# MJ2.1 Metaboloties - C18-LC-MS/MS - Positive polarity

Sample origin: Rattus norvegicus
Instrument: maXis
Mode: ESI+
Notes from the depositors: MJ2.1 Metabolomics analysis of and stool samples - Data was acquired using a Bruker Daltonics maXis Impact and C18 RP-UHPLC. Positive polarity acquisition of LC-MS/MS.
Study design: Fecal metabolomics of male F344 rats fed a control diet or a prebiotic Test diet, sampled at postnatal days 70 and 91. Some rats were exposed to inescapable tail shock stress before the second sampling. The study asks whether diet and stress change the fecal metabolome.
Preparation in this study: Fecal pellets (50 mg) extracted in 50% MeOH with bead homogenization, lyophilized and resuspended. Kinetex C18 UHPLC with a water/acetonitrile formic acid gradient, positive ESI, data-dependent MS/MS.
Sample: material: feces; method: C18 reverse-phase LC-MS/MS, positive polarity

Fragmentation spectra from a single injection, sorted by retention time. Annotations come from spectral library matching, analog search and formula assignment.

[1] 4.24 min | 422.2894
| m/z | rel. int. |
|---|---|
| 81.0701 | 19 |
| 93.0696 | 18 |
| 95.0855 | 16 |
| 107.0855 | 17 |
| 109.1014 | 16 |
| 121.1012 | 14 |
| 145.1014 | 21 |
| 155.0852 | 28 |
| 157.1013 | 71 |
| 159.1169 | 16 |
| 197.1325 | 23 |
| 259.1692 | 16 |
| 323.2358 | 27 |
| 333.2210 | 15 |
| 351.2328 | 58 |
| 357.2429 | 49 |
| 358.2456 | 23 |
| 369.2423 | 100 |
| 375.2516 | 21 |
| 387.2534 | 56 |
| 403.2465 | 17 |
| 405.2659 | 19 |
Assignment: Ion C24H40NO5+, likely [M+NH4]+ of C24H36O5; structure open. (p = 0.98).
Fragment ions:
  405.2659 = C24H37O5+ (NH3 lost)
  387.2534 = C24H35O4+ (H2O + NH3 lost)
  375.2516 = C23H35O4+ (CH5NO lost)
  369.2423 = C24H33O3+ (2 H2O + NH3 lost)
  357.2429 = C23H33O3+ (CH7NO2 lost)
  351.2328 = C24H31O2+ (H9NO3 lost)
  333.2210 = C24H29O+ (H11NO4 lost)
  323.2358 = C23H31O+ (CH9NO4 lost)
  259.1692 = C17H23O2+
  197.1325 = C15H17+
  159.1169 = C12H15+
  157.1013 = C12H13+
  155.0852 = C12H11+
  145.1014 = C11H13+
  121.1012 = C9H13+
  109.1014 = C8H13+
  107.0855 = C8H11+
  95.0855 = C7H11+
  93.0696 = C7H9+
  81.0701 = C6H9+

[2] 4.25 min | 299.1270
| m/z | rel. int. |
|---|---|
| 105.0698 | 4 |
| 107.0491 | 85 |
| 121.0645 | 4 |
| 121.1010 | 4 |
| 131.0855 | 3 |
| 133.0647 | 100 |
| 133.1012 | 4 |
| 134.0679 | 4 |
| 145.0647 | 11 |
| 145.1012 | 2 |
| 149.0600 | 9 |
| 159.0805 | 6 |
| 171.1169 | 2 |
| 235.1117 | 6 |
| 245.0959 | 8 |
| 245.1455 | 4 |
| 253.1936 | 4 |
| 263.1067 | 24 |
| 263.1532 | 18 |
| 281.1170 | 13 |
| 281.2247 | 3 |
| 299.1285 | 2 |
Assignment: Level 2: Enterolactone | C18H18O4 | [M+H]+ | O=C1OCC(Cc2cccc(O)c2)C1Cc1cccc(O)c1.
Fragment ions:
  299.1285 = C18H19O4+ (precursor)
  281.1170 = C18H17O3+ (H2O lost)
  263.1067 = C18H15O2+ (2 H2O lost)
  245.0959 = C18H13O+ (3 H2O lost)
  235.1117 = C17H15O+ (CH2O2 + H2O lost)
  159.0805 = C11H11O+
  149.0600 = C9H9O2+
  145.0647 = C10H9O+
  133.0647 = C9H9O+
  121.0645 = C8H9O+
  107.0491 = C7H7O+
  105.0698 = C8H9+

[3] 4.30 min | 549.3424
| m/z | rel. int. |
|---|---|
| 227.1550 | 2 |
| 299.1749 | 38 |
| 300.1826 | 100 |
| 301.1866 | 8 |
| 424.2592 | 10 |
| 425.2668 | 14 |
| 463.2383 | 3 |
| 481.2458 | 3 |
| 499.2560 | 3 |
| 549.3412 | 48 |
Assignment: Unassigned.

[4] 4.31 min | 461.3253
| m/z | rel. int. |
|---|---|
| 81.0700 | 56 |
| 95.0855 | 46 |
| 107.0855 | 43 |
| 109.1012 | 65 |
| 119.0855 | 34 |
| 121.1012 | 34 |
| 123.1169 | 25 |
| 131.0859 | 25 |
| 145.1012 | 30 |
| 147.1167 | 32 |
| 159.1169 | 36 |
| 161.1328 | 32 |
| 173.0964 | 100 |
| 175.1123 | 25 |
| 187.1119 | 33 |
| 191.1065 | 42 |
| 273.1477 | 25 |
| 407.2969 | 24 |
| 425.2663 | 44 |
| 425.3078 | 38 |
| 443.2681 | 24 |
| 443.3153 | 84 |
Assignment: Ion formula probably C28H45O5+. (p = 0.54).
Fragment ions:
  443.3153 = C28H43O4+ (H2O lost)
  407.2969 = C28H39O2+ (3 H2O lost)
  273.1477 = C17H21O3+
  191.1065 = C12H15O2+
  187.1119 = C13H15O+
  175.1123 = C12H15O+
  173.0964 = C12H13O+
  161.1328 = C12H17+
  159.1169 = C12H15+
  147.1167 = C11H15+
  145.1012 = C11H13+
  131.0859 = C10H11+
  123.1169 = C9H15+
  121.1012 = C9H13+
  119.0855 = C9H11+
  109.1012 = C8H13+
  107.0855 = C8H11+
  95.0855 = C7H11+
  81.0700 = C6H9+

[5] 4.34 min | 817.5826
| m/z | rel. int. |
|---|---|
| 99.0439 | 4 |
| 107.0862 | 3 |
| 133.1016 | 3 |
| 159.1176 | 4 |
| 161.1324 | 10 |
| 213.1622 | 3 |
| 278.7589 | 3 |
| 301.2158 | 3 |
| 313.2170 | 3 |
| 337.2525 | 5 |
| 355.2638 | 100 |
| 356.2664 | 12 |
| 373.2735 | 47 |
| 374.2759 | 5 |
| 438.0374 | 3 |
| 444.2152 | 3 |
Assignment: Ion formula C48H81O10+; adduct and structure open. Class: Steroids and steroid derivatives. (p = 1.00).
Structure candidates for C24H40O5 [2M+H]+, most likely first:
  30% cholic acid, CC(CCC(=O)O)C1CCC2C3C(O)CC4CC(O)CCC4(C)C3CC(O)C12C
  70% none of these
Fragment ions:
  373.2735 = C24H37O3+
  355.2638 = C24H35O2+
  337.2525 = C24H33O+
  161.1324 = C12H17+
  159.1176 = C12H15+

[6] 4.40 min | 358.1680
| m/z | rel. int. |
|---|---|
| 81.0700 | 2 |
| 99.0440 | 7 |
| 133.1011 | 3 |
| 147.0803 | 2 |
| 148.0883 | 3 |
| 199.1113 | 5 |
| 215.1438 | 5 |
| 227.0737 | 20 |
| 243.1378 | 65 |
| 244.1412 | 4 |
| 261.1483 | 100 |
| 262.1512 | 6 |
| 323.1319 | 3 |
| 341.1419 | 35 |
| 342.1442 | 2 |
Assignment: Ion formula C17H28NO5S+; adduct and structure open. (p = 0.97).
Fragment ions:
  341.1419 = C17H25O5S+ (NH3 lost)
  261.1483 = C16H21O3+ (CH7NO2S lost)
  243.1378 = C16H19O2+
  227.0737 = C11H15O3S+
  215.1438 = C15H19O+
  199.1113 = C14H15O+
  99.0440 = C5H7O2+

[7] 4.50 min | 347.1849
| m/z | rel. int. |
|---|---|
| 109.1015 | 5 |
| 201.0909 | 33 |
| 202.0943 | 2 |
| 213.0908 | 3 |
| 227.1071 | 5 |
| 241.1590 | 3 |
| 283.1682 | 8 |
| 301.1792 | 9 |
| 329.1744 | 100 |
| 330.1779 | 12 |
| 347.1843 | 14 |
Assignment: Ion C20H27O5+, likely [M+H]+ of C20H26O5; structure open. Class: Prenol lipids. (p = 0.99).
Fragment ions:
  347.1843 = C20H27O5+ (precursor)
  329.1744 = C20H25O4+ (H2O lost)
  301.1792 = C19H25O3+ (CH2O2 lost)
  283.1682 = C19H23O2+ (CH2O2 + H2O lost)
  227.1071 = C15H15O2+
  201.0909 = C13H13O2+
  109.1015 = C8H13+

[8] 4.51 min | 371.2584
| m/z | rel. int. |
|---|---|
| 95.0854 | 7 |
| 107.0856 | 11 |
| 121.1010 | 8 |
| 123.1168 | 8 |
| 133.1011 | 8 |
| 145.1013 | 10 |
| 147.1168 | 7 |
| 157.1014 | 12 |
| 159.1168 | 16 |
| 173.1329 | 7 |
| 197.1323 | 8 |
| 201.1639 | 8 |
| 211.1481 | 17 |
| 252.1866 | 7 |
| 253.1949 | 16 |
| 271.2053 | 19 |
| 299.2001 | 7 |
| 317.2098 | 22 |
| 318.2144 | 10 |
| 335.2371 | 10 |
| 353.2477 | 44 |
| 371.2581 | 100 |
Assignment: Ion formula C24H35O3+; adduct and structure open. Class: Steroids and steroid derivatives. (p = 1.00).
Fragment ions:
  371.2581 = C24H35O3+ (precursor)
  353.2477 = C24H33O2+ (H2O lost)
  335.2371 = C24H31O+ (2 H2O lost)
  317.2098 = C20H29O3+ (C4H6 lost)
  299.2001 = C20H27O2+ (C4H8O lost)
  271.2053 = C19H27O+
  253.1949 = C19H25+
  252.1866 = C19H24+•
  211.1481 = C16H19+
  201.1639 = C15H21+
  197.1323 = C15H17+
  173.1329 = C13H17+
  159.1168 = C12H15+
  157.1014 = C12H13+
  147.1168 = C11H15+
  145.1013 = C11H13+
  133.1011 = C10H13+
  123.1168 = C9H15+
  121.1010 = C9H13+
  107.0856 = C8H11+
  95.0854 = C7H11+

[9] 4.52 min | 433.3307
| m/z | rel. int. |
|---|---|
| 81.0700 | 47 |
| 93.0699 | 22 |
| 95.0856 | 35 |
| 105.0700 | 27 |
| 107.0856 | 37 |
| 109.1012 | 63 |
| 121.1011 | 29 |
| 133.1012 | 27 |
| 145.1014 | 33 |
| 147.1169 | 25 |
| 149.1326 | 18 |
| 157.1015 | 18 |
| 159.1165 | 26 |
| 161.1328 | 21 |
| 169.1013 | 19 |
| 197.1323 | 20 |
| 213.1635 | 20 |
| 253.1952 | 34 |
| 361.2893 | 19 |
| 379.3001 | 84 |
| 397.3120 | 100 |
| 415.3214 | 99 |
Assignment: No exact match. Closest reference: cholestan-6-oxo-3,5-diol (LMST01010126), CC(C)CCCC(C)C1CCC2C3CC(=O)C4(O)CC(O)CCC4(C)C3CCC12C ([M+H]+ 419.3520), shifted by +13.9793 (+O -H2). So [M+H]+ of C27H44O4. Likely change: CH2 oxidized to a carbonyl. The formula is firmer than the structure.
Fragment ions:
  415.3214 = C27H43O3+ (H2O lost)
  397.3120 = C27H41O2+ (2 H2O lost)
  379.3001 = C27H39O+ (3 H2O lost)
  197.1323 = C15H17+
  161.1328 = C12H17+
  159.1165 = C12H15+
  157.1015 = C12H13+
  149.1326 = C11H17+
  147.1169 = C11H15+
  145.1014 = C11H13+
  133.1012 = C10H13+
  121.1011 = C9H13+
  109.1012 = C8H13+
  107.0856 = C8H11+
  105.0700 = C8H9+
  95.0856 = C7H11+
  93.0699 = C7H9+
  81.0700 = C6H9+

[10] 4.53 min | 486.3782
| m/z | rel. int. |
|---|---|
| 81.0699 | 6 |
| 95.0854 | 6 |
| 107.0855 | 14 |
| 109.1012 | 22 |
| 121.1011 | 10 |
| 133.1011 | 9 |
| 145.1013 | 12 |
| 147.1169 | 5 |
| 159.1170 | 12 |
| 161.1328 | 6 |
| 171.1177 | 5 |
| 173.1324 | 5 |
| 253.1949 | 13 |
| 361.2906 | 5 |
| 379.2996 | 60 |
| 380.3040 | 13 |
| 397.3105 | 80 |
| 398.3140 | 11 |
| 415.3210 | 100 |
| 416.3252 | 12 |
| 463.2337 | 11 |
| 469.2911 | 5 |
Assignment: Ion C27H52NO6+, likely [M+NH4]+ of C27H48O6; structure open. (p = 0.97).
Fragment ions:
  415.3210 = C27H43O3+ (H9NO3 lost)
  397.3105 = C27H41O2+ (H11NO4 lost)
  253.1949 = C19H25+
  173.1324 = C13H17+
  171.1177 = C13H15+
  161.1328 = C12H17+
  159.1170 = C12H15+
  147.1169 = C11H15+
  145.1013 = C11H13+
  133.1011 = C10H13+
  121.1011 = C9H13+
  109.1012 = C8H13+
  107.0855 = C8H11+
  95.0854 = C7H11+
  81.0699 = C6H9+

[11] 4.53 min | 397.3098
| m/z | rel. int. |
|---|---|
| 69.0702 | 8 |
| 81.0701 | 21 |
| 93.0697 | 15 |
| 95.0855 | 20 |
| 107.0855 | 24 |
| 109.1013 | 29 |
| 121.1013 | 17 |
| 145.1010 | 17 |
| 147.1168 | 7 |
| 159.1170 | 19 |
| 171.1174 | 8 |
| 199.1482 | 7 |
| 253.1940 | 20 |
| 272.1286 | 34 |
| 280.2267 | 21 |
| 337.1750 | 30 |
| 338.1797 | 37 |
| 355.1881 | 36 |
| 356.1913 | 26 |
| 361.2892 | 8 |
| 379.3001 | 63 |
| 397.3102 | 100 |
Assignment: Ion formula C27H41O2+; adduct and structure open. (p = 1.00).
Structure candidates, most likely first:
  11% Calcitetrol, C=C1C(=CC=C2CCCC3(C)C2CCC3C(C)CCC(O)C(C)(C)O)CC(O)CC1O as [M+H-2H2O]+
  10% C=C1CCC(O)CC1=CC=C1CCCC2(C)C(C(C)CC=CC(C)(C)O)=CCC12 as [M+H]+
  6% 3beta-HYDROXYISOALLOSPIROST-9(11)-ENE, CC1CCC2(OC1)OC1CC3C4CCC5CC(O)CCC5(C)C4=CCC3(C)C1C2C as [M+H-H2O]+
  5% C=C1CCC(O)CC1=CC=C1CCCC2(C)C1CCC2C(C)CC#CC(C)(C)O as [M+H]+
  68% none of these
Fragment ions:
  397.3102 = C27H41O2+ (precursor)
  379.3001 = C27H39O+ (H2O lost)
  361.2892 = C27H37+ (2 H2O lost)
  253.1940 = C19H25+
  199.1482 = C15H19+
  171.1174 = C13H15+
  159.1170 = C12H15+
  147.1168 = C11H15+
  145.1010 = C11H13+
  121.1013 = C9H13+
  109.1013 = C8H13+
  107.0855 = C8H11+
  95.0855 = C7H11+
  93.0697 = C7H9+
  81.0701 = C6H9+
  69.0702 = C5H9+

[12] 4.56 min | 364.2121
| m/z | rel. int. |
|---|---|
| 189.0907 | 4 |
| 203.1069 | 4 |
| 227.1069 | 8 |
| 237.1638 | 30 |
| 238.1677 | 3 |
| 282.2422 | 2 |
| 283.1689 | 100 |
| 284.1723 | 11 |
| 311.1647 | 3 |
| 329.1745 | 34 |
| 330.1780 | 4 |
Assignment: Ion formula C20H30NO5+; adduct and structure open. Class: Prenol lipids. (p = 0.99).
Fragment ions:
  329.1745 = C20H25O4+ (H2O + NH3 lost)
  283.1689 = C19H23O2+ (CH7NO3 lost)
  237.1638 = C18H21+
  189.0907 = C12H13O2+

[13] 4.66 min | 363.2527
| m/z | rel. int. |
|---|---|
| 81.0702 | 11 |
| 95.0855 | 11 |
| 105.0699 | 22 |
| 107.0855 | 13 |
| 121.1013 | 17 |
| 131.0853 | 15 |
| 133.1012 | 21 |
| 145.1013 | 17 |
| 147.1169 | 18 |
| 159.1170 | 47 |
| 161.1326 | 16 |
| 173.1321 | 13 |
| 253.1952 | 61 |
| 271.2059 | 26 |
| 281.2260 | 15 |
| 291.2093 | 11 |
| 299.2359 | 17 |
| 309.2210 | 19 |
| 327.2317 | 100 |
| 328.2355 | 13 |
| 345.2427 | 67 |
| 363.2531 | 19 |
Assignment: Level 3: related to the [M+H]+ ion of Digitoxigenin, CC12CCC(O)CC1CCC1C2CCC2(C)C(C3=CC(=O)OC3)CCC12O, with -C (-12.0000 Da). That gives C22H34O4 ([M+H]+). The link is tentative.
Fragment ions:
  363.2531 = C22H35O4+ (precursor)
  345.2427 = C22H33O3+ (H2O lost)
  327.2317 = C22H31O2+ (2 H2O lost)
  309.2210 = C22H29O+ (3 H2O lost)
  281.2260 = C21H29+ (CH6O4 lost)
  173.1321 = C13H17+
  161.1326 = C12H17+
  159.1170 = C12H15+
  147.1169 = C11H15+
  145.1013 = C11H13+
  133.1012 = C10H13+
  131.0853 = C10H11+
  121.1013 = C9H13+
  107.0855 = C8H11+
  105.0699 = C8H9+
  95.0855 = C7H11+
  81.0702 = C6H9+

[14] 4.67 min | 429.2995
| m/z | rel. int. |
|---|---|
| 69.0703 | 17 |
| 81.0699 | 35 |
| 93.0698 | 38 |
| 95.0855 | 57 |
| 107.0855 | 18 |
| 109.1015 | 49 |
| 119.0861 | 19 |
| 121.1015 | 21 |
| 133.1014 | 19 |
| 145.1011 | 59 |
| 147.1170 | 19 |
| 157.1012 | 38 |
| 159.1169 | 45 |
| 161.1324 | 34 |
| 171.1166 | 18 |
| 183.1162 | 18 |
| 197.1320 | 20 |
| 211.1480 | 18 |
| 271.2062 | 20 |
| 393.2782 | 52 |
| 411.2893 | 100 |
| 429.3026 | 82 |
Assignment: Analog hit: Gitoxigenin | CC12CCC(O)CC1CCC1C2CCC2(C)C(C3=CC(=O)OC3)C(O)CC12O | [M+H-H2O]+ | delta +56.0626 | +C4H8. That gives C27H41O4+. Treat the relationship as a lead only.
Fragment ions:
  429.3026 = C27H41O4+ (precursor)
  411.2893 = C27H39O3+ (H2O lost)
  393.2782 = C27H37O2+ (2 H2O lost)
  211.1480 = C16H19+
  197.1320 = C15H17+
  183.1162 = C14H15+
  171.1166 = C13H15+
  161.1324 = C12H17+
  159.1169 = C12H15+
  157.1012 = C12H13+
  147.1170 = C11H15+
  145.1011 = C11H13+
  133.1014 = C10H13+
  121.1015 = C9H13+
  119.0861 = C9H11+
  109.1015 = C8H13+
  107.0855 = C8H11+
  95.0855 = C7H11+
  93.0698 = C7H9+
  81.0699 = C6H9+

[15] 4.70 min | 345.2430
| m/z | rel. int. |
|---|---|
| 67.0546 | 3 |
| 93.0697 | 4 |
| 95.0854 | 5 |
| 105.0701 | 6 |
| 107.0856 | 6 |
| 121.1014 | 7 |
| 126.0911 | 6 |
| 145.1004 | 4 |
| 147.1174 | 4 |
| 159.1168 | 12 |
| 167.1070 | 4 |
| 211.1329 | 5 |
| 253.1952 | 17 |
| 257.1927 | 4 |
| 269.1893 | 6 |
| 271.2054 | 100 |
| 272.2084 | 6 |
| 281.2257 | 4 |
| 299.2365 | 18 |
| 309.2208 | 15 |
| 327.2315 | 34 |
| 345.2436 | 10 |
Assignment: Ion formula C22H33O3+; adduct and structure open. (p = 1.00).
Fragment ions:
  345.2436 = C22H33O3+ (precursor)
  327.2315 = C22H31O2+ (H2O lost)
  309.2208 = C22H29O+ (2 H2O lost)
  299.2365 = C21H31O+ (CH2O2 lost)
  271.2054 = C19H27O+ (C3H6O2 lost)
  269.1893 = C19H25O+ (C3H8O2 lost)
  253.1952 = C19H25+ (C3H8O3 lost)
  211.1329 = C12H19O3+
  159.1168 = C12H15+
  121.1014 = C9H13+
  107.0856 = C8H11+
  105.0701 = C8H9+
  95.0854 = C7H11+

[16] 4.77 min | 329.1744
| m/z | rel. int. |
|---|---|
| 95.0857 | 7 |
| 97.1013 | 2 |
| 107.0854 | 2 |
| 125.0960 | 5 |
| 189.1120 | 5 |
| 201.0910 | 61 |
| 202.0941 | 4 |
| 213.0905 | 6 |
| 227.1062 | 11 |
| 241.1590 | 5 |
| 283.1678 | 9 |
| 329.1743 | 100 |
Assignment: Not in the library, but it fragments like 1,4a-dimethyl-9-oxo-7-propan-2-yl-3,4,10,10a-tetrahydro-2H-phenanthrene-1-carboxylic acid (CC(C)c1ccc2c(c1)C(=O)CC1C(C)(C(=O)O)CCCC21C) offset by +13.9793 = +O -H2. Likely C20H24O4, observed as [M+H]+. The link is tentative.
Fragment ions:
  329.1743 = C20H25O4+ (precursor)
  241.1590 = C17H21O+ (C3H4O3 lost)
  227.1062 = C15H15O2+
  213.0905 = C14H13O2+
  201.0910 = C13H13O2+
  107.0854 = C8H11+

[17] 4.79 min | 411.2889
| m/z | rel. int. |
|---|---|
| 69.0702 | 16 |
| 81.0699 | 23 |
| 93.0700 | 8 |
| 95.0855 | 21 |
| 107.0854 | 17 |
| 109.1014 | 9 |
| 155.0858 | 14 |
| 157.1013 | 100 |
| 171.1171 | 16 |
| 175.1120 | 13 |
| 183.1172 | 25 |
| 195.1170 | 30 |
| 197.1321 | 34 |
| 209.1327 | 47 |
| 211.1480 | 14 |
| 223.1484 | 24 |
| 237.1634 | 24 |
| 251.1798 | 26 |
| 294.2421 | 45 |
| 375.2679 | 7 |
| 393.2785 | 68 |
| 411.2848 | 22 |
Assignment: Ion formula C27H39O3+; adduct and structure open. Class: Steroids and steroid derivatives. (p = 0.96).
Fragment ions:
  411.2848 = C27H39O3+ (precursor)
  393.2785 = C27H37O2+ (H2O lost)
  375.2679 = C27H35O+ (2 H2O lost)
  251.1798 = C19H23+
  237.1634 = C18H21+
  223.1484 = C17H19+
  211.1480 = C16H19+
  209.1327 = C16H17+
  197.1321 = C15H17+
  195.1170 = C15H15+
  183.1172 = C14H15+
  175.1120 = C12H15O+
  171.1171 = C13H15+
  157.1013 = C12H13+
  155.0858 = C12H11+
  109.1014 = C8H13+
  107.0854 = C8H11+
  95.0855 = C7H11+
  93.0700 = C7H9+
  81.0699 = C6H9+
  69.0702 = C5H9+

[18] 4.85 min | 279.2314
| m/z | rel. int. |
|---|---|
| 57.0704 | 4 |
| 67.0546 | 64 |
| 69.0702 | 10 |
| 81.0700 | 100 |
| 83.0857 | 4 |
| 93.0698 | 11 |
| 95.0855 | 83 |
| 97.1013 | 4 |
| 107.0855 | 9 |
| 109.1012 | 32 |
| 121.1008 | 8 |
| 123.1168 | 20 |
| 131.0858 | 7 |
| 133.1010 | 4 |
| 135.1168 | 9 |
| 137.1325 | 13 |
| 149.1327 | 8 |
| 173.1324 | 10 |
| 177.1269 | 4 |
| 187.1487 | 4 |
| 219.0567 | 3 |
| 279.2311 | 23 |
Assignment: Ion formula C18H31O2+; adduct and structure open. Class: Fatty Acyls. (p = 1.00).
Fragment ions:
  279.2311 = C18H31O2+ (precursor)
  149.1327 = C11H17+
  137.1325 = C10H17+
  135.1168 = C10H15+
  133.1010 = C10H13+
  131.0858 = C10H11+
  123.1168 = C9H15+
  121.1008 = C9H13+
  109.1012 = C8H13+
  107.0855 = C8H11+
  95.0855 = C7H11+
  93.0698 = C7H9+
  81.0700 = C6H9+
  69.0702 = C5H9+
  67.0546 = C5H7+
  57.0704 = C4H9+

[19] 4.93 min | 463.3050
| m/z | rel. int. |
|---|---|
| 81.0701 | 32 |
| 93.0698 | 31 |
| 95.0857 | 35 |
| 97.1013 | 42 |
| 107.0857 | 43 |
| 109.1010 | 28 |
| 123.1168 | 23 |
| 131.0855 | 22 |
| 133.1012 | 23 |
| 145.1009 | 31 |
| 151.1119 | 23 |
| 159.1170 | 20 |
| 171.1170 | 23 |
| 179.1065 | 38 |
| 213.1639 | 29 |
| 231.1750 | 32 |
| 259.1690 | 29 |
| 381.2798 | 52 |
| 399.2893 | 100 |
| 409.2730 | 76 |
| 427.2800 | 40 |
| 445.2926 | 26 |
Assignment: Ion formula C27H43O6+; adduct and structure open. (p = 1.00).
Fragment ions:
  409.2730 = C27H37O3+ (3 H2O lost)
  399.2893 = C26H39O3+ (CH2O2 + H2O lost)
  381.2798 = C26H37O2+ (CH6O4 lost)
  259.1690 = C17H23O2+
  231.1750 = C16H23O+
  213.1639 = C16H21+
  179.1065 = C11H15O2+
  171.1170 = C13H15+
  159.1170 = C12H15+
  151.1119 = C10H15O+
  145.1009 = C11H13+
  133.1012 = C10H13+
  131.0855 = C10H11+
  123.1168 = C9H15+
  109.1010 = C8H13+
  107.0857 = C8H11+
  97.1013 = C7H13+
  95.0857 = C7H11+
  93.0698 = C7H9+
  81.0701 = C6H9+

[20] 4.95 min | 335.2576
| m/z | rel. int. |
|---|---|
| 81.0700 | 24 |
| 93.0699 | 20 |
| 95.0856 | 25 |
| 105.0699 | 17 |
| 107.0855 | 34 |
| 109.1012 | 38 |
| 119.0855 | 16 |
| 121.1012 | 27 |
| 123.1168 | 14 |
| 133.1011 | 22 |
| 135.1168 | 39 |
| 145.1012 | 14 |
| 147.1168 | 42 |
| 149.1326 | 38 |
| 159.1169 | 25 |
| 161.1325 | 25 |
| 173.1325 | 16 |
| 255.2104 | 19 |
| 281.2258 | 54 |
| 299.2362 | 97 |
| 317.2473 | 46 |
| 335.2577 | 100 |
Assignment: Tentative: 11-Keto-pregnanediol (C21H34O3, [M+H]+), CC(O)C1CCC2C3CCC4CC(O)CCC4(C)C3C(=O)CC12C, or a close isomer. Belongs to Lipids and lipid-like molecules > Steroids and steroid derivatives.
Fragment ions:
  335.2577 = C21H35O3+ (precursor)
  317.2473 = C21H33O2+ (H2O lost)
  299.2362 = C21H31O+ (2 H2O lost)
  281.2258 = C21H29+ (3 H2O lost)
  255.2104 = C19H27+ (C2H8O3 lost)
  173.1325 = C13H17+
  161.1325 = C12H17+
  159.1169 = C12H15+
  149.1326 = C11H17+
  147.1168 = C11H15+
  145.1012 = C11H13+
  135.1168 = C10H15+
  133.1011 = C10H13+
  123.1168 = C9H15+
  121.1012 = C9H13+
  119.0855 = C9H11+
  109.1012 = C8H13+
  107.0855 = C8H11+
  105.0699 = C8H9+
  95.0856 = C7H11+

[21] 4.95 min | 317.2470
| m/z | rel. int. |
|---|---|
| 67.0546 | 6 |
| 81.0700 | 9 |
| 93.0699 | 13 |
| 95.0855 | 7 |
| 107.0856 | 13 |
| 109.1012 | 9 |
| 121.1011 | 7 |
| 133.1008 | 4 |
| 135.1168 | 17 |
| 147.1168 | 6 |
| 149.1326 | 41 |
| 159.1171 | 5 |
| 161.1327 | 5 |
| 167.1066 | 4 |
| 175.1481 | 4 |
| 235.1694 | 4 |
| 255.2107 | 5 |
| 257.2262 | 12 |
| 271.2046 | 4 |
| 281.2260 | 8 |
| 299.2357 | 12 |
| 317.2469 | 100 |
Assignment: Ion formula C21H33O2+; adduct and structure open. (p = 1.00).
Fragment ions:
  317.2469 = C21H33O2+ (precursor)
  299.2357 = C21H31O+ (H2O lost)
  281.2260 = C21H29+ (2 H2O lost)
  271.2046 = C19H27O+ (C2H6O lost)
  257.2262 = C19H29+ (C2H4O2 lost)
  255.2107 = C19H27+ (C2H6O2 lost)
  235.1694 = C15H23O2+ (C6H10 lost)
  175.1481 = C13H19+
  167.1066 = C10H15O2+
  161.1327 = C12H17+
  159.1171 = C12H15+
  149.1326 = C11H17+
  147.1168 = C11H15+
  135.1168 = C10H15+
  133.1008 = C10H13+
  121.1011 = C9H13+
  109.1012 = C8H13+
  107.0856 = C8H11+
  95.0855 = C7H11+
  93.0699 = C7H9+
  81.0700 = C6H9+
  67.0546 = C5H7+

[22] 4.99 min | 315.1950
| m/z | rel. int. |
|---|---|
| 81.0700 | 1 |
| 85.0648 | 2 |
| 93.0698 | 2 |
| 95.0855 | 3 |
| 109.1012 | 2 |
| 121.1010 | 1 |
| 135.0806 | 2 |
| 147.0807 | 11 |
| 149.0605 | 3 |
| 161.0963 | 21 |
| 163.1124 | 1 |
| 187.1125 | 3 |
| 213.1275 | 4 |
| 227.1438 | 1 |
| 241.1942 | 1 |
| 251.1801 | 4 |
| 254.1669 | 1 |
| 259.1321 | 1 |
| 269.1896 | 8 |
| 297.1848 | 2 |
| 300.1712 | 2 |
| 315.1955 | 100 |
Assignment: Ion formula C20H27O3+; adduct and structure open. (p = 1.00).
Fragment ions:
  315.1955 = C20H27O3+ (precursor)
  297.1848 = C20H25O2+ (H2O lost)
  269.1896 = C19H25O+ (CH2O2 lost)
  251.1801 = C19H23+ (CH2O2 + H2O lost)
  241.1942 = C18H25+ (C2H2O3 lost)
  227.1438 = C16H19O+ (C4H8O2 lost)
  213.1275 = C15H17O+
  187.1125 = C13H15O+
  161.0963 = C11H13O+
  149.0605 = C9H9O2+
  147.0807 = C10H11O+
  135.0806 = C9H11O+
  121.1010 = C9H13+
  109.1012 = C8H13+
  95.0855 = C7H11+
  93.0698 = C7H9+
  85.0648 = C5H9O+
  81.0700 = C6H9+

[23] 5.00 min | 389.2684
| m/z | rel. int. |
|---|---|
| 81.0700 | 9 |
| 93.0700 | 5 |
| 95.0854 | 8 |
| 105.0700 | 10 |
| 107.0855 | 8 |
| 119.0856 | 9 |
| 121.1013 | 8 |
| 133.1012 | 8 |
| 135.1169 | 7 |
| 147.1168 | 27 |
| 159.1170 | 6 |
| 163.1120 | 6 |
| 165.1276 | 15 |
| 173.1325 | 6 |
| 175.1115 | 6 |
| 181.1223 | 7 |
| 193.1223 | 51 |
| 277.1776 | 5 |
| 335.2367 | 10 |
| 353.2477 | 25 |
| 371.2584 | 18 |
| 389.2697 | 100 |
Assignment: Ion C24H37O4+, likely [M+H]+ of C24H36O4; structure open. Class: Steroids and steroid derivatives. (p = 0.71).
Structure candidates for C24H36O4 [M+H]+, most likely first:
  18% 3beta-Hydroxy-11-oxo-5beta-chol-8-en-24-oic Acid, CC(CCC(=O)O)C1CCC2C3=C(C(=O)CC21C)C1(C)CCC(O)CC1CC3
  9% 3beta-Hydroxy-7-oxochol-5-en-24-oic Acid, CC(CCC(=O)O)C1CCC2C3C(=O)C=C4CC(O)CCC4(C)C3CCC12C
  4% 3,6-Diketocholanic acid, CC(CCC(=O)O)C1CCC2C3CC(=O)C4CC(=O)CCC4(C)C3CCC12C
  69% none of these
Fragment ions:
  389.2697 = C24H37O4+ (precursor)
  371.2584 = C24H35O3+ (H2O lost)
  353.2477 = C24H33O2+ (2 H2O lost)
  335.2367 = C24H31O+ (3 H2O lost)
  193.1223 = C12H17O2+
  181.1223 = C11H17O2+
  175.1115 = C12H15O+
  173.1325 = C13H17+
  165.1276 = C11H17O+
  163.1120 = C11H15O+
  159.1170 = C12H15+
  147.1168 = C11H15+
  135.1169 = C10H15+
  133.1012 = C10H13+
  121.1013 = C9H13+
  119.0856 = C9H11+
  107.0855 = C8H11+
  105.0700 = C8H9+
  95.0854 = C7H11+
  93.0700 = C7H9+
  81.0700 = C6H9+

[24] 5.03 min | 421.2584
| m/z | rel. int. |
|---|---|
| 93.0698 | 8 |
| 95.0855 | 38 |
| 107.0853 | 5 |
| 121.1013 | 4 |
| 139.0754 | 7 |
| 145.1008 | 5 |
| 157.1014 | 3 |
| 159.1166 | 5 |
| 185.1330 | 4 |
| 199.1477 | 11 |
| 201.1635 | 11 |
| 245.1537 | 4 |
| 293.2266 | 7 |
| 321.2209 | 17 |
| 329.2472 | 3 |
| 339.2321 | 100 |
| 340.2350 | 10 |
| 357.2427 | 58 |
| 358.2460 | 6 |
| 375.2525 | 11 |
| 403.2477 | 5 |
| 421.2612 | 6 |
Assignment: Ion formula C24H37O6+; adduct and structure open. Class: Steroids and steroid derivatives. (p = 1.00).
Fragment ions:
  421.2612 = C24H37O6+ (precursor)
  403.2477 = C24H35O5+ (H2O lost)
  375.2525 = C23H35O4+ (CH2O2 lost)
  357.2427 = C23H33O3+ (CH2O2 + H2O lost)
  339.2321 = C23H31O2+ (CH6O4 lost)
  321.2209 = C23H29O+
  293.2266 = C22H29+
  245.1537 = C16H21O2+
  201.1635 = C15H21+
  199.1477 = C15H19+
  185.1330 = C14H17+
  159.1166 = C12H15+
  145.1008 = C11H13+
  139.0754 = C8H11O2+
  121.1013 = C9H13+
  107.0853 = C8H11+
  95.0855 = C7H11+
  93.0698 = C7H9+

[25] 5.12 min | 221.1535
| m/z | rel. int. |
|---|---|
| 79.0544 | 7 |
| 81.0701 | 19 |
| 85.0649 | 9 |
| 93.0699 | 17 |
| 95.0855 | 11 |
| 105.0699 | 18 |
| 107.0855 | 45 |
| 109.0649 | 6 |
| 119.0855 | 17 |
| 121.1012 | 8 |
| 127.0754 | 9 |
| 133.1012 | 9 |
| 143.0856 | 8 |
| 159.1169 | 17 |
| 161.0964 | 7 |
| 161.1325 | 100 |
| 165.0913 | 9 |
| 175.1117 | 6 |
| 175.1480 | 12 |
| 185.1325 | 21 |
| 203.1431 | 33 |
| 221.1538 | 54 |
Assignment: Ion formula C14H21O2+; adduct and structure open. (p = 1.00).
Fragment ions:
  221.1538 = C14H21O2+ (precursor)
  203.1431 = C14H19O+ (H2O lost)
  185.1325 = C14H17+ (2 H2O lost)
  175.1480 = C13H19+ (CH2O2 lost)
  175.1117 = C12H15O+ (C2H6O lost)
  165.0913 = C10H13O2+ (C4H8 lost)
  161.1325 = C12H17+ (C2H4O2 lost)
  161.0964 = C11H13O+ (C3H8O lost)
  159.1169 = C12H15+ (C2H6O2 lost)
  143.0856 = C11H11+ (C3H10O2 lost)
  133.1012 = C10H13+ (C4H8O2 lost)
  127.0754 = C7H11O2+ (C7H10 lost)
  121.1012 = C9H13+
  119.0855 = C9H11+
  109.0649 = C7H9O+
  107.0855 = C8H11+
  105.0699 = C8H9+
  95.0855 = C7H11+
  93.0699 = C7H9+
  85.0649 = C5H9O+
  81.0701 = C6H9+
  79.0544 = C6H7+
